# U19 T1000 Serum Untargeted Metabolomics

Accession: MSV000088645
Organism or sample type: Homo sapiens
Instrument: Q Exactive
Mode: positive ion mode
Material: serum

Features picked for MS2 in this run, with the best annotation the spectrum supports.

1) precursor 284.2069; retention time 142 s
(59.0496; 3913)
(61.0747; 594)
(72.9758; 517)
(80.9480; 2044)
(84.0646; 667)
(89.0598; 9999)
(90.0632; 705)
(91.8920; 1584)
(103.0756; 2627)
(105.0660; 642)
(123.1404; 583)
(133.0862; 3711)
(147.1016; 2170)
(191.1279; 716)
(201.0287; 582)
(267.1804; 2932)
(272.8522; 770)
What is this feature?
Likely formula C12H26O6 ([M+NH4]+, ion C12H30NO6+). Confidence 0.96.
Chance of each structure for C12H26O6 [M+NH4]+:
CC(CO)OCC(C)OCCOCCOCCO (in silico), p=0.05
CC(O)COC(C)COCCOCCOCCO (in silico), p=0.05
COCCOCCOCCOCCOC(C)CO, p=0.03
something else, p=0.87
Peak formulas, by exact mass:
267.1804 C12H27O6+
191.1279 C9H19O4+
147.1016 C7H15O3+
133.0862 C6H13O3+
103.0756 C5H11O2+
89.0598 C4H9O2+
59.0496 C3H7O+

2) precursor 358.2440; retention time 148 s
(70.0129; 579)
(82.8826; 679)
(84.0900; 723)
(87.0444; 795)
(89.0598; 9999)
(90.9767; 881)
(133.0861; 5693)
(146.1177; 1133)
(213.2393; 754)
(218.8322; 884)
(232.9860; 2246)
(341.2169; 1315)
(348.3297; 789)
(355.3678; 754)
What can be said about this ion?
Likely formula C15H32O8 ([M+NH4]+, ion C15H36NO8+). Confidence 0.93.
Chance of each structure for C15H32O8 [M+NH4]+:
COCCOCCOCCOCCOCCOCCOCCO, p=0.30
OCCCOCCOCCOCCOCCOCCOCCO, p=0.19
CC(O)COCCOCCOCCOCCOCCOCCO, p=0.17
CC(CO)OCCOCCOCCOCCOCCOCCO (in silico), p=0.03
something else, p=0.31
Peak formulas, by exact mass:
341.2169 C15H33O8+
133.0861 C6H13O3+
89.0598 C4H9O2+
87.0444 C4H7O2+

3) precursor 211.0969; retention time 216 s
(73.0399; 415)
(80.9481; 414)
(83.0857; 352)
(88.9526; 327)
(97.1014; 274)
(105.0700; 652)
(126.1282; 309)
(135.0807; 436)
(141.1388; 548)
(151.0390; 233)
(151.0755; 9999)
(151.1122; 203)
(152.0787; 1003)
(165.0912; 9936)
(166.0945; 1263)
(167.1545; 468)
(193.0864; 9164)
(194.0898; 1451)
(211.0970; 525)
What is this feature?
Likely formula C11H14O4 ([M+H]+, ion C11H15O4+). Confidence 0.98.
Chance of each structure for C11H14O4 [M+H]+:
3-(3,5-dimethoxyphenyl)propanoic acid, COc1cc(CCC(=O)O)cc(OC)c1, p=0.41
something else, p=0.59
Peak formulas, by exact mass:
211.0970 C11H15O4+ precursor
193.0864 C11H13O3+
165.0912 C10H13O2+
151.0755 C9H11O2+
135.0807 C9H11O+
105.0700 C8H9+

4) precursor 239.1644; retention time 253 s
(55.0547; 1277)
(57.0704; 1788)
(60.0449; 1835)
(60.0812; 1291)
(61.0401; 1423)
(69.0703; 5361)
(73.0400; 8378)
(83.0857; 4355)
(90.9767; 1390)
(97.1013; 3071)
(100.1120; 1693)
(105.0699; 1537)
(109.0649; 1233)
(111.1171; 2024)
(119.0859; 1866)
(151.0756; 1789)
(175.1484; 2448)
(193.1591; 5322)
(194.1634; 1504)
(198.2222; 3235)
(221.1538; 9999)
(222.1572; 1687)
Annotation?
Likely formula C14H22O3 ([M+H]+, ion C14H23O3+). Confidence 0.95.
Peak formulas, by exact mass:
221.1538 C14H21O2+
193.1591 C13H21O+
175.1484 C13H19+
151.0756 C9H11O2+
119.0859 C9H11+
111.1171 C8H15+
109.0649 C7H9O+
105.0699 C8H9+
97.1013 C7H13+
83.0857 C6H11+
69.0703 C5H9+
57.0704 C4H9+
55.0547 C4H7+
